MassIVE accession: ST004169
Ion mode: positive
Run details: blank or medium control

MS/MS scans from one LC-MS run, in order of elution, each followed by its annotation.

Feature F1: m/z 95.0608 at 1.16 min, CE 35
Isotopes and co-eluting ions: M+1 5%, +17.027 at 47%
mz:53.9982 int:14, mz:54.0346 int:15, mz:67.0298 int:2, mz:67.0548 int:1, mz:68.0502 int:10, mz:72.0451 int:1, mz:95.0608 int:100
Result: Ion formula C5H7N2+; adduct and structure open.
Peak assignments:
- 54.0346 C3H4N+ loss of C2H3N
- 67.0298 C3H3N2+ loss of C2H4
- 68.0502 C4H6N+ loss of HCN
- 95.0608 C5H7N2+ (precursor)

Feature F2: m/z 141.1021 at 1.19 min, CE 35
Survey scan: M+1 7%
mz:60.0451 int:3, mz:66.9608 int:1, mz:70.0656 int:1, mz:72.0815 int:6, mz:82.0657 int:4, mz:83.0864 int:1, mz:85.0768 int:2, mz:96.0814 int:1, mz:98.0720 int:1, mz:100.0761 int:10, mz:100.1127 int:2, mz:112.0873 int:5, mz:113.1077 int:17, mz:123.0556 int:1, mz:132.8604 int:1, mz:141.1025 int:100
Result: Ion formula C7H13N2O+; adduct and structure open.
Peak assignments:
- 60.0451 C2H6NO+ loss of C5H7N
- 72.0815 C4H10N+ loss of C3H3NO
- 82.0657 C5H8N+ loss of C2H5NO
- 83.0864 C6H11+ loss of CH2N2O
- 85.0768 C4H9N2+ loss of C3H4O
- 96.0814 C6H10N+ loss of CH3NO
- 100.0761 C5H10NO+ loss of C2H3N
- 113.1077 C6H13N2+ loss of CO
- 141.1025 C7H13N2O+ (precursor)

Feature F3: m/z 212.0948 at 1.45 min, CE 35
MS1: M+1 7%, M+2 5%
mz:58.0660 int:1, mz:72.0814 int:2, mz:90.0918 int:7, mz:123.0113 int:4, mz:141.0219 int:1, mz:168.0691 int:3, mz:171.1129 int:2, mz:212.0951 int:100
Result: Ion formula C7H18NO4S+; adduct and structure open. Class: Organic sulfonic acids and derivatives.
Structure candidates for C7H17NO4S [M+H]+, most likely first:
- C[N+](C)(CCO)CCCS(=O)(=O)[O-] (30%)
- none of these (70%)
Peak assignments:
- 58.0660 C3H8N+
- 72.0814 C4H10N+
- 90.0918 C4H12NO+
- 123.0113 C3H7O3S+ loss of C4H11NO
- 141.0219 C3H9O4S+ loss of C4H9N
- 168.0691 C5H14NO3S+ loss of C2H4O
- 212.0951 C7H18NO4S+ (precursor)

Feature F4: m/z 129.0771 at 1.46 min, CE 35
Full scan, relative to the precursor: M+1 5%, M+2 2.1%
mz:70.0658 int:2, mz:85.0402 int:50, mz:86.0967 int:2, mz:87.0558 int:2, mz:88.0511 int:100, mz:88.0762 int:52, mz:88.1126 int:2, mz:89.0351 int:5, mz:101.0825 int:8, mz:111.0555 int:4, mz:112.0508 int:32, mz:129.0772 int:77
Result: Ion formula C4H9N4O+; adduct and structure open. Class: Carboxylic acids and derivatives.
Peak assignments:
- 85.0402 C3H5N2O+ loss of CH4N2
- 112.0508 C4H6N3O+ loss of NH3
- 129.0772 C4H9N4O+ (precursor)

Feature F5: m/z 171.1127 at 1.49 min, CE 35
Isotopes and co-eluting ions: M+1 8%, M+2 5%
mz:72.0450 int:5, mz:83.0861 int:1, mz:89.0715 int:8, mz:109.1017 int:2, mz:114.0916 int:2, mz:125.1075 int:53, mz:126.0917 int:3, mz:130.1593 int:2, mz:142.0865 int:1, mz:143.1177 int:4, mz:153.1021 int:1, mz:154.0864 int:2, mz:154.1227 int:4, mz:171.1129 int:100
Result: Ion formula C8H15N2O2+; adduct and structure open.
Structure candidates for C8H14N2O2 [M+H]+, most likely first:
- 2-methyl-5-propan-2-yl-2,5-dihydropyrazine-3,6-diol, CC1N=C(O)C(C(C)C)N=C1O (8%)
- 1,5-diazecane-2,6-dione, O=C1CCCCNC(=O)CCN1 (5%)
- none of these (87%)
Peak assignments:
- 72.0450 C3H6NO+ loss of C5H9NO
- 89.0715 C3H9N2O+ loss of C5H6O
- 125.1075 C7H13N2+ loss of CH2O2
- 126.0917 C7H12NO+ loss of CH3NO
- 143.1177 C7H15N2O+ loss of CO
- 171.1129 C8H15N2O2+ (precursor)

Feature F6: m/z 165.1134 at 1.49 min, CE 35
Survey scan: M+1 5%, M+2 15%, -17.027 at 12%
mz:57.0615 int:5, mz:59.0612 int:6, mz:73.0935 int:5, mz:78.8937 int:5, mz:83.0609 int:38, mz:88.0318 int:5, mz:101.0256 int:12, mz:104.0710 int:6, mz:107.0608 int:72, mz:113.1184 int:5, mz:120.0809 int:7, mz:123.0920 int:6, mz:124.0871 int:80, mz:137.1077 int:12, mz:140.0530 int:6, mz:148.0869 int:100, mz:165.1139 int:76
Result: Ion formula C8H13N4+; adduct and structure open.
Peak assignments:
- 59.0612 C2H7N2+
- 83.0609 C4H7N2+ loss of C4H6N2
- 107.0608 C6H7N2+ loss of C2H6N2
- 123.0920 C7H11N2+ loss of CH2N2
- 124.0871 C6H10N3+ loss of C2H3N
- 148.0869 C8H10N3+ loss of NH3
- 165.1139 C8H13N4+ (precursor)

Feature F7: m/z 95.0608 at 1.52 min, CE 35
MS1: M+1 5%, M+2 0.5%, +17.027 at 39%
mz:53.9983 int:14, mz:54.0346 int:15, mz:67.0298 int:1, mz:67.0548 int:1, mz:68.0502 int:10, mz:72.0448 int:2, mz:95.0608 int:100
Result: Ion formula C5H7N2+; adduct and structure open.
Peak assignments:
- 54.0346 C3H4N+ loss of C2H3N
- 67.0298 C3H3N2+ loss of C2H4
- 68.0502 C4H6N+ loss of HCN
- 95.0608 C5H7N2+ (precursor)

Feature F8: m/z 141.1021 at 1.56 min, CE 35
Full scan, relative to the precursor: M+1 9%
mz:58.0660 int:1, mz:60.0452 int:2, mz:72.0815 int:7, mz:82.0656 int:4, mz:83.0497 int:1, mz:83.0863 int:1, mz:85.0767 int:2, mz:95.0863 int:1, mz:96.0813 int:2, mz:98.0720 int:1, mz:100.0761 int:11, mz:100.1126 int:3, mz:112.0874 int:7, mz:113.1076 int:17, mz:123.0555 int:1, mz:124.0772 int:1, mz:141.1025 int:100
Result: Ion formula C7H13N2O+; adduct and structure open.
Peak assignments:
- 58.0660 C3H8N+ loss of C4H5NO
- 60.0452 C2H6NO+ loss of C5H7N
- 72.0815 C4H10N+ loss of C3H3NO
- 82.0656 C5H8N+ loss of C2H5NO
- 83.0497 C5H7O+ loss of C2H6N2
- 83.0863 C6H11+ loss of CH2N2O
- 85.0767 C4H9N2+ loss of C3H4O
- 96.0813 C6H10N+ loss of CH3NO
- 100.0761 C5H10NO+ loss of C2H3N
- 113.1076 C6H13N2+ loss of CO
- 141.1025 C7H13N2O+ (precursor)

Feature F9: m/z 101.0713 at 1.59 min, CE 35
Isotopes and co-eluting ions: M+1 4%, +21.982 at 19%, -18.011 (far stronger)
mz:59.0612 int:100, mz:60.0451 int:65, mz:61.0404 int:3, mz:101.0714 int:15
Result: Ion formula C4H9N2O+; adduct and structure open. Class: Carboxylic acids and derivatives.
Peak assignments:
- 59.0612 C2H7N2+ loss of C2H2O
- 60.0451 C2H6NO+ loss of C2H3N
- 101.0714 C4H9N2O+ (precursor)

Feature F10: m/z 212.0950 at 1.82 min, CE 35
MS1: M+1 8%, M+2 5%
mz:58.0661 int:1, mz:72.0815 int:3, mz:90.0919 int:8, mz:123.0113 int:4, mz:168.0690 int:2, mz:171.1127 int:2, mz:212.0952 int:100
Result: Ion formula C7H18NO4S+; adduct and structure open. Class: Organic sulfonic acids and derivatives.
Structure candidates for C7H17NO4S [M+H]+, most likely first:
- C[N+](C)(CCO)CCCS(=O)(=O)[O-] (30%)
- none of these (70%)
Peak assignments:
- 58.0661 C3H8N+
- 72.0815 C4H10N+
- 90.0919 C4H12NO+
- 123.0113 C3H7O3S+ loss of C4H11NO
- 168.0690 C5H14NO3S+ loss of C2H4O
- 212.0952 C7H18NO4S+ (precursor)

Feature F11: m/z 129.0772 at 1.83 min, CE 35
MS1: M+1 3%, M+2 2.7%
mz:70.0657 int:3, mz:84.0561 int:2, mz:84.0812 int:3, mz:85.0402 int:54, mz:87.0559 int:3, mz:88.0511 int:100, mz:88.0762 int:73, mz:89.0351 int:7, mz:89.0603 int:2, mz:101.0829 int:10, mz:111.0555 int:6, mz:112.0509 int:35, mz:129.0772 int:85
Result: Ion formula C4H9N4O+; adduct and structure open. Class: Carboxylic acids and derivatives.
Peak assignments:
- 85.0402 C3H5N2O+ loss of CH4N2
- 112.0509 C4H6N3O+ loss of NH3
- 129.0772 C4H9N4O+ (precursor)

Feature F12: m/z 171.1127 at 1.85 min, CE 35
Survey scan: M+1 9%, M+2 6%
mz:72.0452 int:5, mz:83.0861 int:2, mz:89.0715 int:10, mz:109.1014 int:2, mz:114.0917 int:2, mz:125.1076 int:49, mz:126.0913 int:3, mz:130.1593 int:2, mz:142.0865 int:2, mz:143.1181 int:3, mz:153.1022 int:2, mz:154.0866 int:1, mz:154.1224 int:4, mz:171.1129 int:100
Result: Ion formula C8H15N2O2+; adduct and structure open.
Structure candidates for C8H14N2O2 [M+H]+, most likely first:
- 2-methyl-5-propan-2-yl-2,5-dihydropyrazine-3,6-diol, CC1N=C(O)C(C(C)C)N=C1O (8%)
- 1,5-diazecane-2,6-dione, O=C1CCCCNC(=O)CCN1 (5%)
- none of these (87%)
Peak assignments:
- 72.0452 C3H6NO+ loss of C5H9NO
- 89.0715 C3H9N2O+ loss of C5H6O
- 125.1076 C7H13N2+ loss of CH2O2
- 126.0913 C7H12NO+ loss of CH3NO
- 143.1181 C7H15N2O+ loss of CO
- 171.1129 C8H15N2O2+ (precursor)

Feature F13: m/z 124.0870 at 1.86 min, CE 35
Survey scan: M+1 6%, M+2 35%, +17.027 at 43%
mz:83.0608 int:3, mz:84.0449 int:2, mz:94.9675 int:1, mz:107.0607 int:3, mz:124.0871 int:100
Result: Ion formula C6H10N3+; adduct and structure open. Class: Diazines.
Peak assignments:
- 83.0608 C4H7N2+ loss of C2H3N
- 107.0607 C6H7N2+ loss of NH3
- 124.0871 C6H10N3+ (precursor)

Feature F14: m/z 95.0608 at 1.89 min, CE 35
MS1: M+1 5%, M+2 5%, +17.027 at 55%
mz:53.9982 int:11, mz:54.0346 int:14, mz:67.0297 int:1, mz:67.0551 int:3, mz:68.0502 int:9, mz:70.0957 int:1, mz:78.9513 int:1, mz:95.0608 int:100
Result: Ion formula C5H7N2+; adduct and structure open.
Peak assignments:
- 54.0346 C3H4N+ loss of C2H3N
- 67.0297 C3H3N2+ loss of C2H4
- 68.0502 C4H6N+ loss of HCN
- 95.0608 C5H7N2+ (precursor)

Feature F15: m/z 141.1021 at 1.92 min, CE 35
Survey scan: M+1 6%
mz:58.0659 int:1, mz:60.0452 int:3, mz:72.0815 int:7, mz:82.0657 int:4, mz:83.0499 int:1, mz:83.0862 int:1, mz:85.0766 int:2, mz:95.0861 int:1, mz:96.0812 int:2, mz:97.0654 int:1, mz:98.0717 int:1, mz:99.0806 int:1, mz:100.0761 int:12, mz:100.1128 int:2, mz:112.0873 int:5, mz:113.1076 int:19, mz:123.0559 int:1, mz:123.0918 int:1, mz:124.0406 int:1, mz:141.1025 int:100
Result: Ion formula C7H13N2O+; adduct and structure open.
Peak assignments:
- 60.0452 C2H6NO+ loss of C5H7N
- 72.0815 C4H10N+ loss of C3H3NO
- 82.0657 C5H8N+ loss of C2H5NO
- 83.0862 C6H11+ loss of CH2N2O
- 85.0766 C4H9N2+ loss of C3H4O
- 96.0812 C6H10N+ loss of CH3NO
- 97.0654 C6H9O+ loss of CH4N2
- 100.0761 C5H10NO+ loss of C2H3N
- 113.1076 C6H13N2+ loss of CO
- 141.1025 C7H13N2O+ (precursor)

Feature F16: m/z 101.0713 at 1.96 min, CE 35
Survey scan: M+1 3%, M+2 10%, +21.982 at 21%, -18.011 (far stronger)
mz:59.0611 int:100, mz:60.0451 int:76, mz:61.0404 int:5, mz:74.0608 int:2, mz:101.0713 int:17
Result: Ion formula C4H9N2O+; adduct and structure open.
Peak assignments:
- 59.0611 C2H7N2+ loss of C2H2O
- 60.0451 C2H6NO+ loss of C2H3N
- 101.0713 C4H9N2O+ (precursor)

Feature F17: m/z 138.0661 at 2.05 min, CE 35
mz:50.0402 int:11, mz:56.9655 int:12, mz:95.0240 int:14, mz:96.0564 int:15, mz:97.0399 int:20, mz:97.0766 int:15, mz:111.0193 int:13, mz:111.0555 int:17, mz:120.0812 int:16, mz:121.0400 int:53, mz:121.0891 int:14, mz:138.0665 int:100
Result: Ion formula C6H8N3O+; adduct and structure open.
Peak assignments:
- 95.0240 C4H3N2O+ loss of C2H5N
- 96.0564 C4H6N3+ loss of C2H2O
- 97.0399 C4H5N2O+ loss of C2H3N
- 111.0555 C5H7N2O+ loss of HCN
- 121.0400 C6H5N2O+ loss of NH3
- 138.0665 C6H8N3O+ (precursor)

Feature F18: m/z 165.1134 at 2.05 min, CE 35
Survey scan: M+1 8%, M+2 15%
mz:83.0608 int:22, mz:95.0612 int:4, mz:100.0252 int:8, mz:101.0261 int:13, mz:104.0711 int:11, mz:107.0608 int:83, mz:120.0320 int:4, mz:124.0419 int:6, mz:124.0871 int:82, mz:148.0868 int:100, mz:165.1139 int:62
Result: Ion formula C8H13N4+; adduct and structure open.
Peak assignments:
- 83.0608 C4H7N2+ loss of C4H6N2
- 95.0612 C5H7N2+ loss of C3H6N2
- 107.0608 C6H7N2+ loss of C2H6N2
- 124.0871 C6H10N3+ loss of C2H3N
- 148.0868 C8H10N3+ loss of NH3
- 165.1139 C8H13N4+ (precursor)

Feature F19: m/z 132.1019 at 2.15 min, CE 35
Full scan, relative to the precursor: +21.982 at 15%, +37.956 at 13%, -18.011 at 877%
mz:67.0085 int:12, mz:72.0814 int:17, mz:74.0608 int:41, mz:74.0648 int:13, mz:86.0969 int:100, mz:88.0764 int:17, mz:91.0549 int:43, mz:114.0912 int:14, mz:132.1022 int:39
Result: C6H14NO2+; most likely C6H13NO2 as [M+H]+. No structure assigned.
Peak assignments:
- 72.0814 C4H10N+ loss of C2H4O2
- 74.0608 C3H8NO+ loss of C3H6O
- 86.0969 C5H12N+ loss of CH2O2
- 88.0764 C4H10NO+ loss of C2H4O
- 114.0912 C6H12NO+ loss of H2O
- 132.1022 C6H14NO2+ (precursor)

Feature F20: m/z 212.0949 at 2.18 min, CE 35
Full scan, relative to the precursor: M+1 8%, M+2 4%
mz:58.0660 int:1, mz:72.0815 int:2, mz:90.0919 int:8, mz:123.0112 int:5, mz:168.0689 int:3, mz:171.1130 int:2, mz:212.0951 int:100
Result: Ion formula C7H18NO4S+; adduct and structure open. Class: Organic sulfonic acids and derivatives.
Structure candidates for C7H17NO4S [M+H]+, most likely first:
- C[N+](C)(CCO)CCCS(=O)(=O)[O-] (30%)
- none of these (70%)
Peak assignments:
- 58.0660 C3H8N+
- 72.0815 C4H10N+
- 90.0919 C4H12NO+
- 123.0112 C3H7O3S+ loss of C4H11NO
- 168.0689 C5H14NO3S+ loss of C2H4O
- 212.0951 C7H18NO4S+ (precursor)

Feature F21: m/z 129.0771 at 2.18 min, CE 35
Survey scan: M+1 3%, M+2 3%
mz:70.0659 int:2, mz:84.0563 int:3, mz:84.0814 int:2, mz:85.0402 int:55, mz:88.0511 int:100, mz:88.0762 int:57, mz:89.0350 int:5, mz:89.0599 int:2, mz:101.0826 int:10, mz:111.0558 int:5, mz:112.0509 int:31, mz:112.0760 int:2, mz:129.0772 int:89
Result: Ion formula C4H9N4O+; adduct and structure open. Class: Carboxylic acids and derivatives.
Peak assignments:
- 85.0402 C3H5N2O+ loss of CH4N2
- 112.0509 C4H6N3O+ loss of NH3
- 129.0772 C4H9N4O+ (precursor)

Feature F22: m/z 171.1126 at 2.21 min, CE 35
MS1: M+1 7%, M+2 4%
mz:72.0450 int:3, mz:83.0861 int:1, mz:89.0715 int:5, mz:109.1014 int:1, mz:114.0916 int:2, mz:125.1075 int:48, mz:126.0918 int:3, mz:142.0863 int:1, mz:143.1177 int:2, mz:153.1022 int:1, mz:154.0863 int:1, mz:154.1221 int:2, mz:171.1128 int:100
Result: Ion formula C8H15N2O2+; adduct and structure open.
Structure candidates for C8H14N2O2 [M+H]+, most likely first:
- 2-methyl-5-propan-2-yl-2,5-dihydropyrazine-3,6-diol, CC1N=C(O)C(C(C)C)N=C1O (8%)
- 1,5-diazecane-2,6-dione, O=C1CCCCNC(=O)CCN1 (5%)
- none of these (87%)
Peak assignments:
- 72.0450 C3H6NO+ loss of C5H9NO
- 89.0715 C3H9N2O+ loss of C5H6O
- 125.1075 C7H13N2+ loss of CH2O2
- 126.0918 C7H12NO+ loss of CH3NO
- 143.1177 C7H15N2O+ loss of CO
- 171.1128 C8H15N2O2+ (precursor)
